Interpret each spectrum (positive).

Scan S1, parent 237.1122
177.0911 (999, C11H13O2+ loss of C2H4O2), 163.0753 (923, C10H11O2+ loss of C3H6O2), 205.1223 (541), 177.1272 (526), 159.0804 (516, C11H11O+ loss of C2H6O3), 149.0961 (499, C10H13O+ loss of C3H4O3), 131.0856 (476, C10H11+), 135.0803 (410, C9H11O+), 159.1169 (385, C12H15+ loss of CH2O4), 237.1108 (384, C13H17O4+ (precursor)), 163.1118 (303, C11H15O+ loss of C2H2O3), 107.0855 (295, C8H11+), 205.0858 (283), 209.1171 (274, C12H17O3+ loss of CO), 121.1012 (247, C9H13+), 105.0698 (235, C8H9+), 219.1374 (228), 117.0699 (226, C9H9+), 119.0855 (216, C9H11+), 121.0651 (193, C8H9O+), 145.1011 (182, C11H13+ loss of C2H4O4), 93.0699 (181, C7H9+), 133.1012 (178, C10H13+), 191.1064 (163, C12H15O2+ loss of CH2O2), 145.0649 (155, C10H9O+ loss of C3H8O3), 81.0699 (145, C6H9+), 135.1168 (141), 91.0545 (135, C7H7+), 95.0856 (132, C7H11+), 187.0760 (132), 161.0964 (125, C11H13O+ loss of C2H4O3), 187.1111 (122), 191.1437 (121), 109.0647 (115, C7H9O+), 109.1011 (113), 79.0544 (105, C6H7+)
Annotation?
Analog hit: artemisinin | CC1CCC2C(C)C(=O)OC3OC4(C)CCC1C32OO4 | [M+H-H2O]+ | delta -28.0313 | -C2H4. Ion formula C13H17O4+. The link is tentative. Observed at 546 s.

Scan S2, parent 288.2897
288.2894 (999, C17H38NO2+ (precursor)), 106.0863 (254), 88.0757 (95), 116.0707 (92), 102.0550 (30), 85.1012 (25, C6H13+), 114.0913 (17), 239.1279 (14), 179.1066 (13), 207.1017 (13), 178.0945 (11), 270.1532 (11), 247.1329 (10), 86.0600 (9), 93.0698 (9), 107.0855 (9), 109.0649 (9), 270.2433 (8), 161.0960 (8), 256.1311 (8), 211.1326 (8), 102.0914 (8), 135.0796 (8), 119.0853 (7), 97.0649 (7), 187.1119 (7), 81.0700 (7), 197.1163 (7), 270.2783 (7), 147.0803 (7), 133.1008 (7), 121.1016 (6), 247.1698 (6), 111.0441 (6), 109.1012 (6), 145.1021 (6)
Identity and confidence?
The ion is C17H38NO2+. Observed at 547 s.

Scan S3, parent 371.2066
289.1434 (999, C17H21O4+ loss of C2H10O3), 257.1174 (628, C16H17O3+), 229.1226 (580), 261.1484 (494, C16H21O3+), 239.1068 (434, C16H15O2+), 211.1119 (334), 215.1067 (320), 169.1011 (300, C13H13+), 321.1690 (243, C18H25O5+ loss of CH6O2), 187.1118 (239, C13H15O+), 307.1534 (205, C17H23O5+ loss of C2H8O2), 247.1326 (203), 271.1330 (188, C17H19O3+), 173.0963 (168, C12H13O+), 201.1275 (164, C14H17O+), 197.0961 (162, C14H13O+), 275.1276 (162, C16H19O4+ loss of C3H12O3), 221.1166 (160, C13H17O3+), 189.0911 (157, C12H13O2+), 243.1380 (145, C16H19O2+), 145.1012 (117, C11H13+), 183.1168 (116, C14H15+), 193.1013 (109, C15H13+), 205.1226 (104, C13H17O2+), 147.0804 (98, C10H11O+), 219.1376 (97, C14H19O2+), 203.1063 (92, C13H15O2+), 131.0854 (82, C10H11+), 159.1168 (80, C12H15+), 303.1602 (80, C18H23O4+ loss of CH8O3), 161.0960 (73, C11H13O+), 233.1166 (70), 195.1166 (65, C15H15+), 143.0853 (61, C11H11+), 213.0916 (60), 293.1744 (60, C17H25O4+ loss of C2H6O3)
What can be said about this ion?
Likely formula C19H30O7 ([M+H]+, ion C19H31O7+). Observed at 548 s.

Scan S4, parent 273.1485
273.1487 (999, C17H21O3+ (precursor)), 227.1438 (518, C16H19O+ loss of CH2O2), 255.1380 (431, C17H19O2+ loss of H2O), 209.1331 (217, C16H17+ loss of CH2O2 + H2O), 183.1167 (135, C14H15+ loss of C3H6O3), 213.1276 (126, C15H17O+ loss of C2H4O2), 143.0856 (120, C11H11+), 199.1118 (116, C14H15O+ loss of C3H6O2), 237.1275 (109, C17H17O+ loss of 2 H2O), 181.1014 (94, C14H13+ loss of C3H8O3), 171.1166 (90, C13H15+), 185.1322 (86, C14H17+ loss of C3H4O3), 157.1012 (81, C12H13+), 195.1170 (79, C15H15+ loss of C2H6O3), 191.1067 (77), 171.0805 (76, C12H11O+), 181.1223 (73), 173.0962 (68, C12H13O+), 199.1480 (67, C15H19+ loss of C2H2O3), 189.0912 (65, C12H13O2+ loss of C5H8O), 163.1117 (64), 215.1436 (62), 169.1008 (62, C13H13+), 129.0699 (62, C10H9+), 145.1009 (61, C11H13+), 167.0853 (60, C13H11+), 185.0965 (59, C13H13O+ loss of C4H8O2), 245.1538 (55, C16H21O2+ loss of CO), 227.1064 (55), 131.0858 (54, C10H11+), 161.0959 (52), 114.0913 (51), 211.1482 (50), 107.0854 (49, C8H11+), 105.0698 (47, C8H9+), 93.0700 (45, C7H9+)
What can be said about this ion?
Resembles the [M+H-2H2O]+ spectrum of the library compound (C=C1C(=O)OC2C1CCC(C)C(CCC(=O)O)C2(C)O, m/z 247.1329); the precursor differs by +C2H2. Ion formula C17H21O3+. The scaffold is a hypothesis. Observed at 552 s.

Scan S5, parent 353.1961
243.1382 (999, C16H19O2+), 225.1276 (882, C16H17O+), 183.1169 (828, C14H15+), 271.1330 (532, C17H19O3+ loss of C2H10O3), 275.1642 (496, C17H23O3+ loss of C2H6O3), 201.1274 (458, C14H17O+), 217.1225 (445, C14H17O2+), 257.1537 (395, C17H21O2+ loss of C2H8O4), 207.1172 (360, C16H15+), 303.1594 (347, C18H23O4+ loss of CH6O2), 197.1325 (342), 181.1012 (277, C14H13+), 215.1434 (240, C15H19O+), 173.0962 (222, C12H13O+), 289.1434 (219, C17H21O4+ loss of C2H8O2), 253.1224 (205, C17H17O2+), 229.1223 (155), 261.1485 (133, C16H21O3+ loss of C3H8O3), 233.1535 (132, C15H21O2+), 169.1012 (130, C13H13+), 321.1704 (125, C18H25O5+ loss of CH4O), 285.1488 (111, C18H21O3+ loss of CH8O3), 199.1116 (106), 131.0856 (104, C10H11+), 307.1903 (103, C18H27O4+ loss of CH2O2), 211.1125 (102), 171.1170 (96, C13H15+), 335.1861 (90, C19H27O5+ loss of H2O), 215.1077 (89), 155.0856 (89, C12H11+), 187.1114 (89, C13H15O+), 159.1168 (89, C12H15+), 145.1012 (85, C11H13+), 173.1321 (85, C13H17+), 119.0857 (85, C9H11+), 147.0802 (84, C10H11O+)
Annotation?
The ion is C19H29O6+. Observed at 560 s.

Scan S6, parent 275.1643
275.1645 (999, C17H23O3+ (precursor)), 243.1380 (672, C16H19O2+ loss of CH4O), 201.1274 (598, C14H17O+ loss of C3H6O2), 215.1432 (573, C15H19O+ loss of C2H4O2), 173.1324 (464, C13H17+), 197.1324 (440, C15H17+ loss of C2H6O3), 215.1068 (406, C14H15O2+ loss of C3H8O), 183.1170 (401, C14H15+ loss of C3H8O3), 173.0962 (341, C12H13O+), 187.1118 (341, C13H15O+ loss of C4H8O2), 145.1012 (317, C11H13+), 131.0856 (309, C10H11+), 157.1012 (304, C12H13+), 257.1542 (297, C17H21O2+ loss of H2O), 159.1170 (292, C12H15+), 119.0857 (289, C9H11+), 171.1169 (272, C13H15+), 169.1013 (267, C13H13+), 201.0911 (264, C13H13O2+ loss of C4H10O), 225.1278 (250, C16H17O+ loss of CH6O2), 121.1012 (249, C9H13+), 159.0805 (248, C11H11O+), 257.1903 (240), 133.1012 (231, C10H13+), 107.0856 (220, C8H11+), 135.0803 (202, C9H11O+), 105.0700 (195, C8H9+), 187.1483 (195, C14H19+ loss of C3H4O3), 155.0855 (188, C12H11+), 229.1591 (183, C16H21O+ loss of CH2O2), 161.0958 (179, C11H13O+), 197.0959 (177, C14H13O+ loss of C3H10O2), 95.0855 (165, C7H11+), 199.1488 (163, C15H19+ loss of C2H4O3), 243.1010 (163), 109.1014 (157, C8H13+)
Best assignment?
The ion is C17H23O3+. Possibly an in-source product of S5. Observed at 562 s.

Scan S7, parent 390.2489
277.1436 (999, C16H21O4+), 245.1175 (754), 227.1069 (681), 291.1592 (521, C17H23O4+ loss of C2H13NO3), 259.1331 (487, C16H19O3+), 199.1118 (310, C14H15O+), 217.1226 (250), 309.1697 (244, C17H25O5+ loss of C2H11NO2), 185.0962 (216, C13H13O+), 231.1383 (188), 157.1013 (91, C12H13+), 209.0965 (84, C15H13O+), 249.1486 (71), 294.1422 (70), 167.0854 (69, C13H11+), 203.1066 (62, C13H15O2+), 263.1281 (54), 171.1167 (50, C13H15+), 143.0860 (49, C11H11+), 326.1700 (46), 171.0809 (39), 183.0800 (39), 216.1107 (37), 241.1223 (33), 341.1992 (30), 181.1002 (30), 266.1467 (29), 340.1881 (28), 248.1367 (27), 159.1169 (26), 111.0441 (24), 81.0700 (23), 145.1011 (22), 175.1119 (22), 105.0697 (22), 234.1201 (21)
What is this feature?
Likely formula C19H32O7 ([M+NH4]+, ion C19H36NO7+). Observed at 567 s.

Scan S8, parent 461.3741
461.3738 (999, C28H49N2O3+ (precursor)), 201.1235 (570, C9H17N2O3+), 84.0809 (396, C5H10N+), 393.3112 (284, C23H41N2O3+ loss of C5H8), 169.0974 (184, C8H13N2O2+), 172.0970 (140, C8H14NO3+), 361.2852 (90, C22H37N2O2+), 109.1013 (74, C8H13+), 121.1012 (66, C9H13+), 95.0857 (62, C7H11+), 107.0859 (62, C8H11+), 135.1170 (60, C10H15+), 81.0699 (54, C6H9+), 423.2374 (53), 189.1242 (51, C8H17N2O3+), 149.1324 (47, C11H17+), 93.0701 (46, C7H9+), 123.1169 (46, C9H15+), 133.1011 (39, C10H13+), 105.0699 (39, C8H9+), 269.1863 (39, C14H25N2O3+), 147.1166 (38, C11H15+), 119.0855 (36, C9H11+), 157.1006 (34, C12H13+), 159.1169 (34, C12H15+), 131.0855 (34, C10H11+), 109.0648 (32, C7H9O+), 293.2953 (31, C19H37N2+), 145.1012 (30, C11H13+), 171.1166 (29, C13H15+), 123.0804 (29, C8H11O+), 161.0957 (24, C11H13O+), 95.0491 (23, C6H7O+), 135.0804 (22), 85.0650 (22), 209.1324 (22)
Identity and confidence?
Likely formula C28H48N2O3 ([M+H]+, ion C28H49N2O3+). Observed at 573 s.

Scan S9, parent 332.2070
251.1280 (999, C14H19O4+ loss of C2H11NO2), 219.1018 (722, C13H15O3+), 173.0962 (553, C12H13O+), 191.1068 (492), 205.1225 (396, C13H17O2+), 201.0911 (371, C13H13O2+), 223.1329 (236, C13H19O3+), 131.0856 (235, C10H11+), 233.1174 (204, C14H17O3+ loss of C2H13NO3), 145.1012 (187, C11H13+), 283.1543 (178, C15H23O5+ loss of CH7NO), 155.0856 (161, C12H11+), 177.0911 (126, C11H13O2+), 301.1648 (112, C15H25O6+ loss of CH5N), 163.1119 (85, C11H15O+), 175.1119 (75, C12H15O+), 129.0701 (56, C10H9+), 157.1012 (48, C12H13+), 149.0964 (48, C10H13O+), 133.1015 (44, C10H13+), 147.1171 (42, C11H15+), 159.0806 (41, C11H11O+), 207.1382 (40), 265.1443 (39), 91.0538 (30), 255.1590 (30), 93.0699 (30), 119.0855 (28), 147.0803 (27), 107.0854 (26), 209.1172 (23), 315.1820 (23), 121.1011 (22), 183.0805 (21)
Best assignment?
The ion is C16H30NO6+. Observed at 573 s.

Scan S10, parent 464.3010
162.0762 (999, C6H12NO4+), 109.1013 (506, C8H13+), 121.1013 (433, C9H13+), 135.1168 (421, C10H15+), 107.0856 (342, C8H11+), 145.1013 (301, C11H13+), 428.2803 (297, C26H38NO4+ loss of 2 H2O), 159.1168 (286, C12H15+), 151.1122 (282, C10H15O+), 133.1013 (277, C10H13+), 185.1323 (267, C14H17+), 95.0856 (263, C7H11+), 171.1170 (253, C13H15+), 81.0700 (231, C6H9+), 446.2914 (225, C26H40NO5+ loss of H2O), 106.0498 (222, C3H8NO3+), 119.0854 (194, C9H11+), 147.1167 (190, C11H15+), 135.0803 (180, C9H11O+), 173.1324 (177, C13H17+), 93.0700 (177, C7H9+), 149.0963 (174, C10H13O+), 157.1015 (172, C12H13+), 105.0700 (158, C8H9+), 123.1169 (144, C9H15+), 95.0494 (140, C6H7O+), 109.0649 (133, C7H9O+), 241.1953 (130, C18H25+), 163.1115 (125, C11H15O+), 161.1323 (120, C12H17+), 346.2392 (120), 214.1438 (119, C11H20NO3+), 187.1478 (118, C14H19+), 123.0806 (116, C8H11O+), 83.0492 (115, C5H7O+), 177.0918 (115, C11H13O2+)
What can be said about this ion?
The ion is C26H42NO6+. Observed at 574 s.

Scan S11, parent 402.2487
303.1595 (999, C18H23O4+ loss of C2H13NO3), 271.1332 (714, C17H19O3+), 335.1859 (699, C19H27O5+ loss of CH9NO2), 253.1225 (530), 225.1277 (497), 321.1700 (428, C18H25O5+ loss of C2H11NO2), 243.1383 (401), 353.1965 (329, C19H29O6+ loss of CH7NO), 229.1229 (259), 275.1645 (232, C17H23O3+), 285.1486 (231, C18H21O3+), 207.1172 (220, C16H15+), 286.2018 (203, C15H28NO4+), 257.1541 (195, C17H21O2+), 203.1067 (169, C13H15O2+), 183.1169 (160, C14H15+), 261.1488 (148), 270.1575 (144), 201.1276 (142, C14H17O+), 289.1439 (141, C17H21O4+), 367.2131 (134), 219.1383 (129, C14H19O2+), 320.1951 (124), 235.1334 (119), 187.1120 (118, C13H15O+), 211.1123 (114, C15H15O+), 317.1753 (109, C19H25O4+ loss of CH11NO3), 288.1680 (96), 233.1548 (95), 187.0752 (80, C12H11O2+), 307.1910 (79, C18H27O4+ loss of C2H9NO3), 159.0806 (72, C11H11O+), 235.1118 (68), 302.1839 (67), 169.1008 (67, C13H13+), 197.1335 (67, C15H17+)
What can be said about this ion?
The ion is C20H36NO7+. Observed at 575 s.

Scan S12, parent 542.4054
123.1169 (999, C9H15+), 475.3421 (598, C29H47O5+ loss of CH9NO2), 81.0701 (549, C6H9+), 439.3211 (527, C29H43O3+), 121.1012 (494, C9H13+), 457.3318 (483, C29H45O4+ loss of CH11NO3), 109.0648 (477, C7H9O+), 161.1327 (407, C12H17+), 87.0442 (379, C4H7O2+), 131.0857 (361, C10H11+), 95.0856 (345, C7H11+), 147.1171 (339, C11H15+), 171.1166 (316, C13H15+), 107.0857 (314, C8H11+), 145.1013 (306, C11H13+), 133.1012 (296, C10H13+), 151.0754 (277, C9H11O2+), 105.0700 (275, C8H9+), 119.0856 (273, C9H11+), 187.1482 (266, C14H19+), 91.0544 (259, C7H7+), 295.2281 (253), 109.1014 (238, C8H13+), 93.0700 (229, C7H9+), 205.1589 (214, C14H21O+), 275.2007 (205, C18H27O2+), 123.0802 (204, C8H11O+), 83.0495 (200, C5H7O+), 135.1174 (192, C10H15+), 173.1325 (190, C13H17+), 185.1325 (186, C14H17+), 329.2853 (178), 183.1170 (169, C14H15+), 421.3109 (154), 373.2745 (149), 95.0493 (149, C6H7O+)
Identity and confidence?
Likely formula C30H52O7 ([M+NH4]+, ion C30H56NO7+). Observed at 580 s.
Candidates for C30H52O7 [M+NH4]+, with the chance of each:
0.13 Cubensic acid, CCC(C)CC(C=C(C)C(O)C(C)C=CC(O)C(C)C=CC(O)C(C)C=C(C)C(O)C(C)C(=O)O)CO
0.87 other

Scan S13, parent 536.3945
536.3951 (999, C31H54NO6+ (precursor)), 500.3737 (937, C31H50NO4+ loss of 2 H2O), 518.3848 (597, C31H52NO5+ loss of H2O), 482.3632 (373, C31H48NO3+ loss of 3 H2O), 112.1107 (69), 220.1698 (45, C14H22NO+), 178.1588 (33), 164.1434 (27), 304.2282 (25), 248.2012 (21), 95.0843 (20), 93.0687 (19), 191.1413 (19)
What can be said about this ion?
The ion is C31H54NO6+. Observed at 582 s.

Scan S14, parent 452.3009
97.0649 (999, C6H9O+), 311.2584 (979, C19H35O3+), 141.0911 (694, C8H13O2+), 133.1013 (308, C10H13+), 95.0856 (258, C7H11+), 81.0701 (177, C6H9+), 105.0699 (160, C8H9+), 121.1012 (157, C9H13+), 93.0700 (148, C7H9+), 123.0805 (146, C8H11O+), 111.0806 (138, C7H11O+), 125.0598 (138, C7H9O2+), 143.0703 (128, C7H11O3+), 145.1011 (128, C11H13+), 231.1749 (125, C16H23O+), 249.1854 (120, C16H25O2+), 107.0857 (117, C8H11+), 127.0754 (115, C7H11O2+), 147.1169 (113, C11H15+), 135.1169 (110, C10H15+), 171.1169 (98, C13H15+), 119.0857 (96, C9H11+), 79.0545 (90, C6H7+), 85.0650 (87, C5H9O+), 159.1170 (83, C12H15+), 157.1013 (81, C12H13+), 83.0856 (78, C6H11+), 131.0856 (77, C10H11+), 109.1013 (76, C8H13+), 97.1012 (70, C7H13+), 91.0544 (68, C7H7+), 95.0494 (65, C6H7O+), 417.2685 (64), 399.2566 (63), 143.0856 (60, C11H11+), 183.1168 (58, C14H15+)
Best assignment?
Ion formula probably C25H42NO6+. Observed at 585 s.

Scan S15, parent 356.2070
275.1279 (999, C16H19O4+ loss of C2H11NO2), 243.1018 (516, C15H15O3+), 215.1069 (514), 247.1330 (470, C15H19O3+), 173.0962 (325, C12H13O+), 307.1543 (324, C17H23O5+ loss of CH7NO), 201.0911 (311), 233.1174 (305), 187.1119 (161, C13H15O+), 225.0911 (117, C15H13O2+), 197.0962 (115), 279.1592 (109, C16H23O4+ loss of C2H7NO2), 339.1810 (66, C18H27O6+ loss of NH3), 169.1011 (61, C13H13+), 159.0806 (61, C11H11O+), 229.1224 (61, C15H17O2+), 205.1224 (51, C13H17O2+), 265.1435 (50, C15H21O4+ loss of C3H9NO2), 183.0806 (48, C13H11O+), 257.1175 (44, C16H17O3+ loss of C2H13NO3), 145.1014 (43, C11H13+), 189.0909 (40, C12H13O2+), 289.1434 (40), 219.1379 (39), 155.0856 (37), 131.0856 (27), 321.1695 (26), 199.0756 (25), 117.0700 (22), 171.0807 (21), 145.0648 (21)
What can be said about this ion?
Likely formula C18H26O6 ([M+NH4]+, ion C18H30NO6+). Observed at 586 s.

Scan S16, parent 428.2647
329.1750 (999, C20H25O4+ loss of C2H13NO3), 361.2012 (688, C21H29O5+ loss of CH9NO2), 297.1487 (634, C19H21O3+), 269.1538 (546), 279.1382 (524), 347.1857 (496, C20H27O5+ loss of C2H11NO2), 237.1278 (376), 251.1438 (372), 379.2121 (353, C21H31O6+ loss of CH7NO), 311.1643 (338, C20H23O3+), 301.1799 (290, C19H25O3+), 315.1592 (249, C19H23O4+), 255.1382 (213), 343.1908 (194, C21H27O4+ loss of CH11NO3), 209.1327 (188, C16H17+), 261.1277 (177), 287.1641 (172), 283.1697 (153, C19H23O2+), 333.2065 (146, C20H29O4+ loss of C2H9NO3), 233.1344 (136), 393.2281 (134, C22H33O6+ loss of H2O + NH3), 319.1904 (132, C19H27O4+), 219.1171 (122, C17H15+), 227.1433 (109, C16H19O+), 241.1589 (106), 223.1486 (105, C17H19+), 411.2381 (88, C22H35O7+ loss of NH3), 185.0962 (83, C13H13O+), 81.0700 (76, C6H9+), 195.1170 (75, C15H15+), 201.0911 (72, C13H13O2+), 189.0912 (71, C12H13O2+), 109.0648 (69, C7H9O+), 203.1067 (59, C13H15O2+), 171.0807 (57, C12H11O+), 173.0963 (56, C12H13O+)
What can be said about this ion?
Likely formula C22H34O7 ([M+NH4]+, ion C22H38NO7+). Observed at 587 s.

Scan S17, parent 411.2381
329.1749 (999, C20H25O4+ loss of C2H10O3), 297.1487 (710, C19H21O3+), 279.1381 (646, C19H19O2+), 269.1537 (642), 361.2012 (541, C21H29O5+ loss of CH6O2), 237.1278 (519), 251.1437 (480), 347.1856 (422, C20H27O5+ loss of C2H8O2), 311.1644 (401, C20H23O3+), 255.1381 (332), 209.1326 (294, C16H17+), 315.1592 (279, C19H23O4+ loss of C3H12O3), 301.1797 (278, C19H25O3+), 261.1278 (228), 343.1906 (215, C21H27O4+ loss of CH8O3), 287.1641 (211), 219.1185 (197), 283.1692 (183, C19H23O2+), 233.1345 (178), 379.2126 (163, C21H31O6+ loss of CH4O), 81.0701 (144, C6H9+), 223.1481 (143, C17H19+), 227.1433 (137), 109.0648 (137, C7H9O+), 241.1587 (131), 185.0962 (131, C13H13O+), 195.1168 (130, C15H15+), 319.1905 (129, C19H27O4+ loss of C3H8O3), 173.0962 (120, C12H13O+), 189.0910 (114, C12H13O2+), 171.0805 (109, C12H11O+), 201.0911 (107, C13H13O2+), 333.2064 (101, C20H29O4+ loss of C2H6O3), 225.1278 (96, C16H17O+), 207.1173 (89, C16H15+), 187.1116 (88, C13H15O+)
Best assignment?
Likely formula C22H34O7 ([M+H]+, ion C22H35O7+). Observed at 588 s.

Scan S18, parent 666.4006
666.4030 (999, C39H56NO8+ (precursor)), 648.3897 (422, C39H54NO7+ loss of H2O), 184.0733 (266, C9H12O4+•), 104.1073 (122, C5H14NO+), 121.0649 (71, C8H9O+), 123.0806 (65, C8H11O+), 86.0969 (64, C5H12N+), 81.0700 (63, C6H9+), 107.0859 (60, C8H11+), 119.0859 (56, C9H11+), 95.0490 (51, C6H7O+), 93.0699 (49, C7H9+), 109.0648 (46, C7H9O+), 82.0653 (46, C5H8N+), 95.0855 (46, C7H11+), 412.2849 (45, C26H38NO3+), 135.0806 (44, C9H11O+), 159.1179 (43), 185.1326 (41, C14H17+), 131.0859 (41, C10H11+), 173.0965 (41, C12H13O+), 163.1123 (41, C11H15O+), 117.0697 (41, C9H9+), 430.2975 (39), 121.1016 (39, C9H13+), 79.0545 (38, C6H7+), 207.1019 (38, C12H15O3+), 147.0797 (38, C10H11O+), 108.0817 (37, C7H10N+), 213.1281 (36, C15H17O+), 109.1016 (35, C8H13+), 137.0963 (35, C9H13O+), 105.0699 (34, C8H9+), 445.4518 (33), 169.1018 (32, C13H13+), 352.8930 (32)
What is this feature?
Formula only (level 4): ion C39H56NO8+; adduct uncertain. Observed at 588 s.

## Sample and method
Source given for the study: environmental samples
Instrument: Q Exactive
Study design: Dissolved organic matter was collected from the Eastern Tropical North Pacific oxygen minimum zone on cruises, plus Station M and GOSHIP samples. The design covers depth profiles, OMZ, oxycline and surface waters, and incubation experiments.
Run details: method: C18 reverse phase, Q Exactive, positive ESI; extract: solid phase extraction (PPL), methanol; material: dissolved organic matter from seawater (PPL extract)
Dataset: Lab ETNP 2017 and 2018
